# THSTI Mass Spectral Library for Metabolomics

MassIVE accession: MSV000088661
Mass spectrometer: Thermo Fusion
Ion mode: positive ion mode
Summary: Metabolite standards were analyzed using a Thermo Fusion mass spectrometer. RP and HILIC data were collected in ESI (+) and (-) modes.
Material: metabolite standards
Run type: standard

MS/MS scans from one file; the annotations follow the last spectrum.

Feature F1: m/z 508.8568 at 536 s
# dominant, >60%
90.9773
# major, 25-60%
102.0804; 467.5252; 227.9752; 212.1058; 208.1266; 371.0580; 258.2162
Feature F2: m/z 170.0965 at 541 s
# dominant, >60%
93.0581 [C6H7N+•]
# major, 25-60%
92.0502 [C6H6N+ (loss of C6H6)]; 170.0968 [precursor]
# minor, 5-25%
106.9444; 84.9604; 60.9571; 91.9400; 51.9840; 81.0703 [C6H9+ (loss of C6H3N)]
Feature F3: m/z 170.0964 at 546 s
# dominant, >60%
93.0576 [C6H7N+•]
# major, 25-60%
92.0497 [C6H6N+ (loss of C6H6)]; 170.0977 [precursor]
# minor, 5-25%
106.9442; 124.9547; 65.0723; 84.9603; 53.9158
Feature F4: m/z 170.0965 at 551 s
# dominant, >60%
93.0581 [C6H7N+•]
# major, 25-60%
92.0503 [C6H6N+ (loss of C6H6)]; 170.0978 [precursor]
# minor, 5-25%
106.9442; 104.0092; 67.0679; 119.0434
Feature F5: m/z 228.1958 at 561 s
# dominant, >60%
95.0858 [C7H11+ (loss of C6H15NO2)]
# major, 25-60%
109.1021 [C8H13+ (loss of C5H13NO2)]; 81.0706 [C6H9+ (loss of C7H17NO2)]
# minor, 5-25%
83.0863 [C6H11+ (loss of C7H15NO2)]; 107.0862 [C8H11+ (loss of C5H15NO2)]; 97.1019 [C7H13+ (loss of C6H13NO2)]
# trace, <5%
93.0706 [C7H9+ (loss of C6H17NO2)]; 58.9323; 91.0549 [C7H7+ (loss of C6H19NO2)]; 105.0704; 50.9372; 119.0865; 133.1022; 75.9343
Feature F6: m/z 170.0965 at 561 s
# dominant, >60%
93.0581 [C6H7N+•]
# major, 25-60%
92.0498 [C6H6N+ (loss of C6H6)]; 170.0978 [precursor]; 106.9443
# minor, 5-25%
57.0432; 108.9597; 68.9570; 66.9734; 131.9900; 65.9031
Feature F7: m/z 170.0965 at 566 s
# dominant, >60%
93.0575 [C6H7N+•]
# major, 25-60%
92.0503 [C6H6N+ (loss of C6H6)]; 170.0963 [precursor]; 106.9445
# minor, 5-25%
84.9601; 76.9922
Feature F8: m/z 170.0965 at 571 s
# dominant, >60%
93.0575 [C6H7N+•]
# major, 25-60%
92.0503 [C6H6N+ (loss of C6H6)]; 170.0967 [precursor]
# minor, 5-25%
106.9444
# trace, <5%
73.0744; 66.0087
Feature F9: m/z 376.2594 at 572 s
# dominant, >60%
376.2598 [precursor]
# major, 25-60%
302.1862 [C17H24N3O2+ (loss of C4H10O)]
# minor, 5-25%
293.1859 [C16H25N2O3+ (loss of C5H9N)]; 292.2026 [C16H26N3O2+ (loss of C5H8O)]; 209.1287 [C11H17N2O2+ (loss of C10H17NO)]
# trace, <5%
275.1772; 218.1298 [C12H16N3O+ (loss of C9H18O2)]; 232.9292; 303.1903; 358.2507; 51.0704
Feature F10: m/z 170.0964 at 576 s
# dominant, >60%
93.0581 [C6H7N+•]
# major, 25-60%
92.0497 [C6H6N+ (loss of C6H6)]; 170.0964 [precursor]
# minor, 5-25%
106.9443; 84.9603; 108.9598; 167.0714
# trace, <5%
72.0349; 66.9311; 124.9555; 96.0781; 61.9311; 153.0813
Feature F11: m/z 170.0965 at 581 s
# dominant, >60%
93.0575 [C6H7N+•]
# major, 25-60%
92.0503 [C6H6N+ (loss of C6H6)]; 170.0966 [precursor]
# minor, 5-25%
106.9445; 84.9604
# trace, <5%
108.9600; 164.0604; 88.9535; 80.9299
Feature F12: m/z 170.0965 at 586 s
# dominant, >60%
93.0576 [C6H7N+•]
# major, 25-60%
92.0503 [C6H6N+ (loss of C6H6)]; 170.0965 [precursor]; 106.9445
# minor, 5-25%
108.9597; 88.9533; 71.9609; 108.9420
# trace, <5%
70.8973
Feature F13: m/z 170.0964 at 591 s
# dominant, >60%
93.0582 [C6H7N+•]
# major, 25-60%
92.0497 [C6H6N+ (loss of C6H6)]; 170.0978 [precursor]; 106.9445
# minor, 5-25%
108.9598; 96.9598; 95.9521
Feature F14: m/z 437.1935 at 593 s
# dominant, >60%
437.1944 [precursor]
# minor, 5-25%
303.1207 [C15H20NaO5+ (loss of C9H10O)]
# trace, <5%
90.9774; 304.1257
Feature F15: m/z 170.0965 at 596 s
# dominant, >60%
93.0581 [C6H7N+•]
# major, 25-60%
92.0498 [C6H6N+ (loss of C6H6)]; 170.0966 [precursor]; 106.9444
# minor, 5-25%
108.9599; 84.9604; 120.0907; 101.0505
Feature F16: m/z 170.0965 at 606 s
# dominant, >60%
93.0581 [C6H7N+•]
# major, 25-60%
92.0503 [C6H6N+ (loss of C6H6)]; 170.0967 [precursor]; 106.9445
# minor, 5-25%
108.9599; 116.1586; 166.9531; 122.9393; 85.0007
Feature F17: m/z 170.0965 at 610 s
# dominant, >60%
93.0575 [C6H7N+•]
# major, 25-60%
92.0503 [C6H6N+ (loss of C6H6)]; 170.0977 [precursor]; 106.9445
# minor, 5-25%
108.9600; 140.9503; 84.9602
# trace, <5%
91.9415; 110.9418
Feature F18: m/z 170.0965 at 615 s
# dominant, >60%
93.0576 [C6H7N+•]
# major, 25-60%
92.0498 [C6H6N+ (loss of C6H6)]; 170.0970 [precursor]; 106.9445
# minor, 5-25%
108.9600; 84.9604
# trace, <5%
90.1271
Feature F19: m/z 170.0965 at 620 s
# dominant, >60%
93.0576 [C6H7N+•]; 92.0498 [C6H6N+ (loss of C6H6)]
# major, 25-60%
170.0968 [precursor]; 106.9445
# minor, 5-25%
108.9599
Feature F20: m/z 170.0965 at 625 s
# dominant, >60%
93.0576 [C6H7N+•]
# major, 25-60%
92.0498 [C6H6N+ (loss of C6H6)]; 106.9438; 170.0978 [precursor]
# minor, 5-25%
108.9600; 117.8588; 144.0107; 78.9492; 135.9225; 115.9692; 59.9828
# trace, <5%
52.9814
Feature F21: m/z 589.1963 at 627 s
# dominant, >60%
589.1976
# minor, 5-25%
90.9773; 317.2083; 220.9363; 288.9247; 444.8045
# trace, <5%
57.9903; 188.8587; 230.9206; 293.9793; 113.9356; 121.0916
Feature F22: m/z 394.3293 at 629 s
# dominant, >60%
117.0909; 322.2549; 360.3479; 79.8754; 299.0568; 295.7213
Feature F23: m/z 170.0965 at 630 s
# dominant, >60%
93.0576 [C6H7N+•]
# major, 25-60%
106.9444; 92.0497 [C6H6N+ (loss of C6H6)]; 170.0968 [precursor]
# minor, 5-25%
108.9599
Feature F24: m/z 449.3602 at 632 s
# dominant, >60%
449.3604 [precursor]
# major, 25-60%
309.2038 [C16H30NaO4+ (loss of C10H20)]
# trace, <5%
90.9766; 310.2069; 169.0470
Feature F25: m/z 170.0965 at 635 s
# dominant, >60%
93.0575 [C6H7N+•]
# major, 25-60%
170.0965 [precursor]; 92.0503 [C6H6N+ (loss of C6H6)]; 106.9445
# minor, 5-25%
108.9599; 84.9604; 108.9416; 124.9551

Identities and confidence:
F1 (508.8568): Unassigned.
F2 (170.0965): The ion is C12H12N+. Possibly formed in the source.
F3 (170.0964): The ion is C12H12N+. Possibly formed in the source.
F4 (170.0965): The ion is C12H12N+. Possibly formed in the source.
F5 (228.1958): The ion is C13H26NO2+.
F6 (170.0965): The ion is C12H12N+. Class: Benzene and substituted derivatives.
F7 (170.0965): The ion is C12H12N+.
F8 (170.0965): The ion is C12H12N+.
F9 (376.2594): The ion is C21H34N3O3+.
F10 (170.0964): The ion is C12H12N+. Class: Benzene and substituted derivatives.
F11 (170.0965): The ion is C12H12N+.
F12 (170.0965): The ion is C12H12N+.
F13 (170.0964): The ion is C12H12N+.
F14 (437.1935): The ion is C24H30NaO6+.
F15 (170.0965): The ion is C12H12N+.
F16 (170.0965): The ion is C12H12N+.
F17 (170.0965): The ion is C12H12N+.
F18 (170.0965): The ion is C12H12N+.
F19 (170.0965): The ion is C12H12N+.
F20 (170.0965): The ion is C12H12N+.
F21 (589.1963): No confident match or formula.
F22 (394.3293): Not annotated.
F23 (170.0965): The ion is C12H12N+.
F24 (449.3602): C26H50NaO4+; most likely C26H50O4 as [M+Na]+. No structure assigned. Class: Fatty Acyls.
Possible structures for C26H50O4 [M+Na]+ (probability): bis(8-methylnonyl) hexanedioate, CC(C)CCCCCCCOC(=O)CCCCC(=O)OCCCCCCCC(C)C, p=0.24; bis(2-propylheptyl) hexanedioate, CCCCCC(CCC)COC(=O)CCCCC(=O)OCC(CCC)CCCCC, p=0.13; bis(2-ethyloctyl) hexanedioate, CCCCCCC(CC)COC(=O)CCCCC(=O)OCC(CC)CCCCCC, p=0.05; bis(5-methyl-2-propan-2-ylhexyl) hexanedioate, CC(C)CCC(COC(=O)CCCCC(=O)OCC(CCC(C)C)C(C)C)C(C)C, p=0.04; something else, p=0.54
F25 (170.0965): The ion is C12H12N+.
